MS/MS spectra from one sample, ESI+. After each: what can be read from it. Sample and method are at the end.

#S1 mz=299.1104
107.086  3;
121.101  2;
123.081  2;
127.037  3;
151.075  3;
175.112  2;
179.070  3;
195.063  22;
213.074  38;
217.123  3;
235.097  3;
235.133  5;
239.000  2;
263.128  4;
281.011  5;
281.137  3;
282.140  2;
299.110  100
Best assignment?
Ion C12H20NaO7+, likely [M+Na]+ of C12H20O7; structure open. Estimated probability 0.95. tR 5.0 min.
Fragment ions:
  107.086 = C8H11+
  121.101 = C9H13+
  123.081 = C8H11O+
  127.037 = C4H8NaO3+
  151.075 = C9H11O2+
  179.070 = C10H11O3+
  195.063 = C8H12NaO4+
  213.074 = C8H14NaO5+ loss of C4H6O2
  299.110 = C12H20NaO7+ precursor
Ranked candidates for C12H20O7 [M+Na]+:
  3R-[3R-(3R-Hydroxybutyryloxy)-butyryloxy)buteric acid, CC(O)CC(=O)OC(C)CC(=O)OC(C)CC(=O)O: 0.44
  not listed: 0.56

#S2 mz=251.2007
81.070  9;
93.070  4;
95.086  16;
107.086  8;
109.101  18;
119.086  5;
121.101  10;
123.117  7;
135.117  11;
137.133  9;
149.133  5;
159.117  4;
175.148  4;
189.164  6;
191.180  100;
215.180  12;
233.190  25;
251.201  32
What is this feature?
Ion C16H27O2+, likely [M+H]+ of C16H26O2; structure open. Estimated probability 0.99. tR 10.6 min.
Fragment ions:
  81.070 = C6H9+
  93.070 = C7H9+
  95.086 = C7H11+
  107.086 = C8H11+
  109.101 = C8H13+
  119.086 = C9H11+
  121.101 = C9H13+
  123.117 = C9H15+
  135.117 = C10H15+
  137.133 = C10H17+
  149.133 = C11H17+
  175.148 = C13H19+ loss of C3H8O2
  189.164 = C14H21+ loss of C2H6O2
  191.180 = C14H23+ loss of C2H4O2
  215.180 = C16H23+ loss of 2 H2O
  233.190 = C16H25O+ loss of H2O
  251.201 = C16H27O2+ precursor
Ranked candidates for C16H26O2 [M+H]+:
  Sclareolide, CC1(C)CCCC2(C)C1CCC1(C)OC(=O)CC12: 0.23
  not listed: 0.77

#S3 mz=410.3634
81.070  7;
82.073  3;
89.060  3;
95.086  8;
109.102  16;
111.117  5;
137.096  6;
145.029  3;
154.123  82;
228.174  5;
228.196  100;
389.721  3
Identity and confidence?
Ion C25H48NO3+, likely [M+H]+ of C25H47NO3; structure open. Estimated probability 0.86. tR 11.6 min.
Fragment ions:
  81.070 = C6H9+
  95.086 = C7H11+
  109.102 = C8H13+
  111.117 = C8H15+
  137.096 = C9H13O+
  154.123 = C9H16NO+
  228.196 = C13H26NO2+

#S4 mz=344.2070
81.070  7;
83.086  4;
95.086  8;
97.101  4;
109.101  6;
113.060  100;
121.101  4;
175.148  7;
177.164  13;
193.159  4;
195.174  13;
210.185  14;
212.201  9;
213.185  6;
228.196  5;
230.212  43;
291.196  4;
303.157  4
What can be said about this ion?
The ion is C17H30NO6+. Estimated probability 0.93. tR 9.3 min.
Fragment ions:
  81.070 = C6H9+
  83.086 = C6H11+
  95.086 = C7H11+
  109.101 = C8H13+
  113.060 = C6H9O2+
  175.148 = C13H19+
  177.164 = C13H21+
  195.174 = C13H23O+
  210.185 = C13H24NO+
  212.201 = C13H26NO+
  213.185 = C13H25O2+
  228.196 = C13H26NO2+
  230.212 = C13H28NO2+

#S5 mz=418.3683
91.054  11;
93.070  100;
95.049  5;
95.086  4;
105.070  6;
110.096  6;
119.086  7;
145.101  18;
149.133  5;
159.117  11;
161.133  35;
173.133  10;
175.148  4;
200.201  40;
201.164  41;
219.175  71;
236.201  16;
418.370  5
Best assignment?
Best ion formula, uncertain: C27H48NO2+. Estimated probability 0.79. tR 11.4 min.
Fragment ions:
  91.054 = C7H7+
  93.070 = C7H9+
  95.049 = C6H7O+
  95.086 = C7H11+
  105.070 = C8H9+
  110.096 = C7H12N+
  119.086 = C9H11+
  145.101 = C11H13+
  149.133 = C11H17+
  159.117 = C12H15+
  161.133 = C12H17+
  173.133 = C13H17+
  175.148 = C13H19+
  200.201 = C12H26NO+
  201.164 = C15H21+
  219.175 = C15H23O+
  236.201 = C15H26NO+
  418.370 = C27H48NO2+ precursor

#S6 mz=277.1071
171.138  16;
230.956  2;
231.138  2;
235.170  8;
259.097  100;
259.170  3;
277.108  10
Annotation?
Ion C15H17O5+, likely [M+H]+ of C15H16O5; structure open. Estimated probability 0.88. tR 8.6 min.
Fragment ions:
  259.097 = C15H15O4+ loss of H2O
  277.108 = C15H17O5+ precursor
Ranked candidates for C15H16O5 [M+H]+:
  Ascochitine, CCC(C)c1occ2c(O)c(C(=O)O)c(=O)cc-2c1C: 0.16
  not listed: 0.84

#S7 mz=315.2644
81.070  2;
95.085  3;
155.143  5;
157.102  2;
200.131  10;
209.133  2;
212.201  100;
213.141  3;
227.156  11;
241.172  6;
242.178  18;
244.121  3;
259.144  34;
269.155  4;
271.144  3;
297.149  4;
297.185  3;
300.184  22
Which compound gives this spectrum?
The ion is C17H35N2O3+. Estimated probability 0.99. tR 7.2 min.
Fragment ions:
  155.143 = C10H19O+
  212.201 = C13H26NO+
Ranked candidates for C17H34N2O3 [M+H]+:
  2-[3-(decanoylamino)propyl-dimethylazaniumyl]acetate, CCCCCCCCCC(=O)NCCC[N+](C)(C)CC(=O)[O-]: 0.49
  not listed: 0.51

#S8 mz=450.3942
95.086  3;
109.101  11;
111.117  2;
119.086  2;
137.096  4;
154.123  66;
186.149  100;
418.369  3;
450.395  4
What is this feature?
The ion is C28H52NO3+. Estimated probability 1.00. tR 12.0 min.
Fragment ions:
  109.101 = C8H13+
  137.096 = C9H13O+
  154.123 = C9H16NO+
  186.149 = C10H20NO2+
  450.395 = C28H52NO3+ precursor

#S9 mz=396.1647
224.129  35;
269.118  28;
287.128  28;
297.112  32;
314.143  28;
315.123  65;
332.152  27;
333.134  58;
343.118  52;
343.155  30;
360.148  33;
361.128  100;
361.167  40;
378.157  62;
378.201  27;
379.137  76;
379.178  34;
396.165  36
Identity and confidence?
The ion is C19H26NO8+. Estimated probability 0.99. tR 4.5 min.
Fragment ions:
  224.129 = C12H18NO3+
  269.118 = C17H17O3+
  287.128 = C17H19O4+
  297.112 = C18H17O4+ loss of CH9NO4
  315.123 = C18H19O5+ loss of CH7NO3
  333.134 = C18H21O6+ loss of CH5NO2
  343.118 = C19H19O6+ loss of 2 H2O + NH3
  361.128 = C19H21O7+ loss of H2O + NH3
  396.165 = C19H26NO8+ precursor

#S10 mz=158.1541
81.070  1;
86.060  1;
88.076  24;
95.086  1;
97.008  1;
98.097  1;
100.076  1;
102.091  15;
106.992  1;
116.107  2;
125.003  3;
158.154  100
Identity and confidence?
Ion C9H20NO+, likely [M+H]+ of C9H19NO; structure open. Estimated probability 0.99. tR 8.0 min.
Fragment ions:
  88.076 = C4H10NO+ loss of C5H10
  100.076 = C5H10NO+ loss of C4H10
  102.091 = C5H12NO+ loss of C4H8
  116.107 = C6H14NO+ loss of C3H6
  158.154 = C9H20NO+ precursor
Ranked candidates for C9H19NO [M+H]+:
  Nonanamide, CCCCCCCCC(N)=O: 0.30
  not listed: 0.70

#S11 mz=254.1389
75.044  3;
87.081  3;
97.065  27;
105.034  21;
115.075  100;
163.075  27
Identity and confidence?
The ion is C13H20NO4+. Likely class: Benzene and substituted derivatives. Estimated probability 1.00. tR 8.0 min.
Fragment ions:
  97.065 = C6H9O+
  105.034 = C7H5O+
  115.075 = C6H11O2+
  163.075 = C10H11O2+ loss of C3H9NO2

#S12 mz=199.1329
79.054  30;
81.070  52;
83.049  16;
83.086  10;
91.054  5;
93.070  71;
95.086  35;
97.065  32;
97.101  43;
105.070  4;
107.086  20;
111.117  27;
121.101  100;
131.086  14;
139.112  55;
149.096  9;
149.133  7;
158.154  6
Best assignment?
The ion is C11H19O3+. Estimated probability 1.00. tR 9.8 min.
Fragment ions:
  79.054 = C6H7+
  81.070 = C6H9+
  83.049 = C5H7O+
  83.086 = C6H11+
  91.054 = C7H7+
  93.070 = C7H9+
  95.086 = C7H11+
  97.065 = C6H9O+
  97.101 = C7H13+
  107.086 = C8H11+ loss of C3H8O3
  111.117 = C8H15+ loss of C3H4O3
  121.101 = C9H13+ loss of C2H6O3
  131.086 = C10H11+ loss of CH8O3
  139.112 = C9H15O+ loss of C2H4O2
  149.096 = C10H13O+ loss of CH6O2

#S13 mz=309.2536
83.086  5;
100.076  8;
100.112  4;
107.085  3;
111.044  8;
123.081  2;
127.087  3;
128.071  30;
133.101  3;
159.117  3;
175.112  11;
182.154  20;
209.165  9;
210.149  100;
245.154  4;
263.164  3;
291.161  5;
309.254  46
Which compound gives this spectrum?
Ion C18H33N2O2+, likely [M+H]+ of C18H32N2O2; structure open. Estimated probability 0.96. tR 7.9 min.
Fragment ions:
  83.086 = C6H11+
  100.076 = C5H10NO+
  100.112 = C6H14N+
  111.044 = C6H7O2+
  128.071 = C6H10NO2+
  182.154 = C11H20NO+
  209.165 = C12H21N2O+
  210.149 = C12H20NO2+ loss of C6H13N
  309.254 = C18H33N2O2+ precursor
Ranked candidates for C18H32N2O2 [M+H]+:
  N,N'-dicyclohexylhexanediamide, O=C(CCCCC(=O)NC1CCCCC1)NC1CCCCC1: 0.48
  N,N'-bis[(E)-hex-1-enyl]hexanediamide, CCCCC=CNC(=O)CCCCC(=O)NC=CCCCC: 0.03
  not listed: 0.49

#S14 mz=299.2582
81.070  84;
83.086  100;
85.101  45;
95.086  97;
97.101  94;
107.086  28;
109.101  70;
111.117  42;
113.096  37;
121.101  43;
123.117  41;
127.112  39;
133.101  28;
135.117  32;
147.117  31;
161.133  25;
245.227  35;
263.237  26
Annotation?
The ion is C18H35O3+. Estimated probability 1.00. tR 10.8 min.
Fragment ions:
  81.070 = C6H9+
  83.086 = C6H11+
  85.101 = C6H13+
  95.086 = C7H11+
  97.101 = C7H13+
  107.086 = C8H11+
  109.101 = C8H13+
  111.117 = C8H15+
  113.096 = C7H13O+
  121.101 = C9H13+
  123.117 = C9H15+
  127.112 = C8H15O+
  133.101 = C10H13+
  135.117 = C10H15+
  147.117 = C11H15+
  161.133 = C12H17+
  245.227 = C18H29+ loss of 3 H2O
  263.237 = C18H31O+ loss of 2 H2O

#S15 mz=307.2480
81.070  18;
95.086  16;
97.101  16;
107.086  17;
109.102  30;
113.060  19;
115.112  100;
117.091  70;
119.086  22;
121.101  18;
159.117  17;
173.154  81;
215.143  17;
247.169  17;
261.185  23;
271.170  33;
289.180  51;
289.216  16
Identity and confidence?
Ion C16H35O5+, likely [M+H]+ of C16H34O5; structure open. Estimated probability 0.96. tR 9.1 min.
Fragment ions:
  81.070 = C6H9+
  95.086 = C7H11+
  97.101 = C7H13+
  107.086 = C8H11+
  109.102 = C8H13+
  113.060 = C6H9O2+
  115.112 = C7H15O+
  117.091 = C6H13O2+
  119.086 = C9H11+
  121.101 = C9H13+
  159.117 = C12H15+
  173.154 = C10H21O2+
Ranked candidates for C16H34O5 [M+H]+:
  CCCCOCC(C)OCC(C)OCC(C)OCC(C)O: 0.09
  2-[2-[2-(2-butoxypropoxy)propoxy]propoxy]propan-1-ol, CCCCOC(C)COC(C)COC(C)COC(C)CO: 0.03
  not listed: 0.88

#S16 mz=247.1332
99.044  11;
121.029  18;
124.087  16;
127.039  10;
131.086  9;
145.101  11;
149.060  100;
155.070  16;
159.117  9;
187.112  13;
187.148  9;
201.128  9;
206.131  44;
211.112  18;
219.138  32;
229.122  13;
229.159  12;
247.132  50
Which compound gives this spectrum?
The ion is C15H19O3+. Estimated probability 1.00. tR 8.6 min.
Fragment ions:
  99.044 = C5H7O2+
  121.029 = C7H5O2+
  127.039 = C6H7O3+
  131.086 = C10H11+
  145.101 = C11H13+
  149.060 = C9H9O2+ loss of C6H10O
  155.070 = C8H11O3+ loss of C7H8
  159.117 = C12H15+ loss of C3H4O3
  187.112 = C13H15O+ loss of C2H4O2
  201.128 = C14H17O+ loss of CH2O2
  206.131 = C13H18O2+•
  211.112 = C15H15O+ loss of 2 H2O
  219.138 = C14H19O2+ loss of CO
  229.122 = C15H17O2+ loss of H2O
  247.132 = C15H19O3+ precursor

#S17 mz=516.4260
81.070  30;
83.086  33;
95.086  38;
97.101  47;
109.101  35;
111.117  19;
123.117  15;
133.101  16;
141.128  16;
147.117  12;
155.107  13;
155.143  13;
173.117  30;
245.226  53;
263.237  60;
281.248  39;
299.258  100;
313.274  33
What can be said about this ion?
Ion C29H58NO6+, likely [M+NH4]+ of C29H54O6; structure open. Estimated probability 0.97. tR 12.4 min.
Fragment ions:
  81.070 = C6H9+
  83.086 = C6H11+
  95.086 = C7H11+
  97.101 = C7H13+
  109.101 = C8H13+
  111.117 = C8H15+
  123.117 = C9H15+
  133.101 = C10H13+
  141.128 = C9H17O+
  147.117 = C11H15+
  155.107 = C9H15O2+
  155.143 = C10H19O+
  173.117 = C9H17O3+
  245.226 = C18H29+
  263.237 = C18H31O+
  281.248 = C18H33O2+
  299.258 = C18H35O3+
  313.274 = C19H37O3+

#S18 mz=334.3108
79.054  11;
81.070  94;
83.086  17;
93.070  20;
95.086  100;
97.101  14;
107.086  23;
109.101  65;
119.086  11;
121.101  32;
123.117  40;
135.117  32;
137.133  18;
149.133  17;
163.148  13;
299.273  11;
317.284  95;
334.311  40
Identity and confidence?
The ion is C22H40NO+. Estimated probability 1.00. tR 11.4 min.
Fragment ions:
  79.054 = C6H7+
  81.070 = C6H9+
  83.086 = C6H11+
  93.070 = C7H9+
  95.086 = C7H11+
  97.101 = C7H13+
  107.086 = C8H11+
  109.101 = C8H13+
  119.086 = C9H11+
  121.101 = C9H13+
  123.117 = C9H15+
  135.117 = C10H15+
  137.133 = C10H17+
  149.133 = C11H17+
  163.148 = C12H19+
  299.273 = C22H35+ loss of H2O + NH3
  317.284 = C22H37O+ loss of NH3
  334.311 = C22H40NO+ precursor

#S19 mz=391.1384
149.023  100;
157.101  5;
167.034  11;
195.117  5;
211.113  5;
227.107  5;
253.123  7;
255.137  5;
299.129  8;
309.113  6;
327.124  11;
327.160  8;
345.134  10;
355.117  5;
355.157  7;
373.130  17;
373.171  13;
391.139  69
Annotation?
Best ion formula, uncertain: C20H23O8+. This ion alone may not settle the call. Estimated probability 0.77. tR 4.5 min.
Fragment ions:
  149.023 = C8H5O3+
  157.101 = C12H13+
  167.034 = C8H7O4+
  195.117 = C15H15+
  211.113 = C15H15O+
  227.107 = C15H15O2+
  253.123 = C17H17O2+
  255.137 = C17H19O2+
  299.129 = C18H19O4+ loss of C2H4O4
  309.113 = C19H17O4+ loss of CH6O4
  345.134 = C19H21O6+ loss of CH2O2
  355.117 = C20H19O6+ loss of 2 H2O
  391.139 = C20H23O8+ precursor

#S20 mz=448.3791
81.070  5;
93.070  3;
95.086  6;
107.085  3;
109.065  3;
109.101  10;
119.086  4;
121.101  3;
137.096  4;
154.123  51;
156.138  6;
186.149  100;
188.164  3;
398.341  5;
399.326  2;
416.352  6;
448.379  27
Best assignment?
Best ion formula, uncertain: C28H50NO3+. Estimated probability 0.87. tR 11.6 min.
Fragment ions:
  81.070 = C6H9+
  95.086 = C7H11+
  109.101 = C8H13+
  154.123 = C9H16NO+
  156.138 = C9H18NO+
  186.149 = C10H20NO2+
  398.341 = C27H44NO+ loss of CH6O2
  416.352 = C27H46NO2+ loss of CH4O
  448.379 = C28H50NO3+ precursor

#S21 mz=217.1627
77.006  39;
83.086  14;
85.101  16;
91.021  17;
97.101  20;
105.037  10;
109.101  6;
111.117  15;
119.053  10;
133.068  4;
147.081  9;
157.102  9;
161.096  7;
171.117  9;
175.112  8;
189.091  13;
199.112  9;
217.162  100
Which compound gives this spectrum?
Ion C12H25OS+, likely [M+H]+ of C12H24OS; structure open. Estimated probability 0.90. tR 8.9 min.
Fragment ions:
  77.006 = C2H5OS+
  83.086 = C6H11+
  85.101 = C6H13+
  91.021 = C3H7OS+
  97.101 = C7H13+
  105.037 = C4H9OS+
  109.101 = C8H13+
  111.117 = C8H15+
  119.053 = C5H11OS+ loss of C7H14
  133.068 = C6H13OS+ loss of C6H12
  217.162 = C12H25OS+ precursor

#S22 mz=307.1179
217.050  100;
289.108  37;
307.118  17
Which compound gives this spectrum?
Ion C16H19O6+, likely [M+H]+ of C16H18O6; structure open. Estimated probability 0.94. tR 6.7 min.
Fragment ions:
  217.050 = C12H9O4+ loss of C4H10O2
  289.108 = C16H17O5+ loss of H2O
  307.118 = C16H19O6+ precursor

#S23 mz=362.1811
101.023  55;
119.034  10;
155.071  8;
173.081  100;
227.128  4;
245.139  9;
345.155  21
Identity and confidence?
The ion is C16H28NO8+. Estimated probability 1.00. tR 7.2 min.
Fragment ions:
  101.023 = C4H5O3+
  119.034 = C4H7O4+
  155.071 = C8H11O3+
  173.081 = C8H13O4+
  227.128 = C12H19O4+
  245.139 = C12H21O5+
  345.155 = C16H25O8+ loss of NH3

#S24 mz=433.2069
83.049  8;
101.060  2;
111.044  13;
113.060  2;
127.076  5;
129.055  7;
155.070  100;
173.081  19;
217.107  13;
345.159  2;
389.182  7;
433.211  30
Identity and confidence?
The ion is C20H33O10+. Likely class: Carboxylic acids and derivatives. Estimated probability 0.94. tR 7.5 min.
Fragment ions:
  83.049 = C5H7O+
  111.044 = C6H7O2+
  127.076 = C7H11O2+
  129.055 = C6H9O3+
  155.070 = C8H11O3+
  173.081 = C8H13O4+
  217.107 = C10H17O5+
  389.182 = C18H29O9+ loss of C2H4O
  433.211 = C20H33O10+ precursor

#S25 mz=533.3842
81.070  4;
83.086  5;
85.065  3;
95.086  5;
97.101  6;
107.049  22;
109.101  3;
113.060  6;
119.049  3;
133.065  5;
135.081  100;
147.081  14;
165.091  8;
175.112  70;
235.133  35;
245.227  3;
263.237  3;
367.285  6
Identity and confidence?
Best ion formula, uncertain: C32H53O6+. Estimated probability 0.79. tR 11.6 min.
Fragment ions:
  81.070 = C6H9+
  83.086 = C6H11+
  95.086 = C7H11+
  97.101 = C7H13+
  107.049 = C7H7O+
  113.060 = C6H9O2+
  133.065 = C9H9O+
  135.081 = C9H11O+
  147.081 = C10H11O+
  165.091 = C10H13O2+
  175.112 = C12H15O+
  235.133 = C14H19O3+
  367.285 = C22H39O4+

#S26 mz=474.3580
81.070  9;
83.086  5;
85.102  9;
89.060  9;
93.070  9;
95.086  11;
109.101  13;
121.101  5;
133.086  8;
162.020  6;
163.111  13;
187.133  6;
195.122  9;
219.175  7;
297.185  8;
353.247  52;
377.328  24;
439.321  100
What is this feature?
The ion is C29H48NO4+. Estimated probability 0.98. tR 11.2 min.
Fragment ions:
  81.070 = C6H9+
  83.086 = C6H11+
  85.102 = C6H13+
  93.070 = C7H9+
  95.086 = C7H11+
  109.101 = C8H13+
  121.101 = C9H13+
  163.111 = C11H15O+
  187.133 = C10H19O3+
  219.175 = C15H23O+
  377.328 = C24H43NO2+•
  439.321 = C29H43O3+ loss of H2O + NH3

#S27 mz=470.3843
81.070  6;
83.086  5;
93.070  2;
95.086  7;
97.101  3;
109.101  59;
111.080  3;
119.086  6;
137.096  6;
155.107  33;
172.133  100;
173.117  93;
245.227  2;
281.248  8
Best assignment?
The ion is C27H52NO5+. Estimated probability 0.94. tR 11.0 min.
Fragment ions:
  81.070 = C6H9+
  83.086 = C6H11+
  95.086 = C7H11+
  109.101 = C8H13+
  119.086 = C9H11+
  137.096 = C9H13O+
  155.107 = C9H15O2+
  172.133 = C9H18NO2+
  173.117 = C9H17O3+
  281.248 = C18H33O2+

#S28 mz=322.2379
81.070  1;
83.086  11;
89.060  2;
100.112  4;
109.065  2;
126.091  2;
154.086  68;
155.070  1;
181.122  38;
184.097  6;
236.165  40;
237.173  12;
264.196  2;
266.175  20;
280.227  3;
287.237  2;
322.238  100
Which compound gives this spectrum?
Ion C19H32NO3+, likely [M+H]+ of C19H31NO3; structure open. Estimated probability 0.77. tR 10.8 min.
Fragment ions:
  83.086 = C6H11+
  100.112 = C6H14N+
  154.086 = C8H12NO2+
  181.122 = C11H17O2+
  184.097 = C9H14NO3+
  236.165 = C14H22NO2+ loss of C5H10O
  237.173 = C14H23NO2+•
  266.175 = C15H24NO3+ loss of C4H8
  280.227 = C17H30NO2+ loss of C2H2O
  322.238 = C19H32NO3+ precursor

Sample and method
Source given for the study: environmental samples
Acquired on: Q Exactive
Method: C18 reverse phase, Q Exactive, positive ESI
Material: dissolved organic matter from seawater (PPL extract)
Extract: solid phase extraction (PPL), methanol
Title: Lab ETNP 2017 and 2018
MassIVE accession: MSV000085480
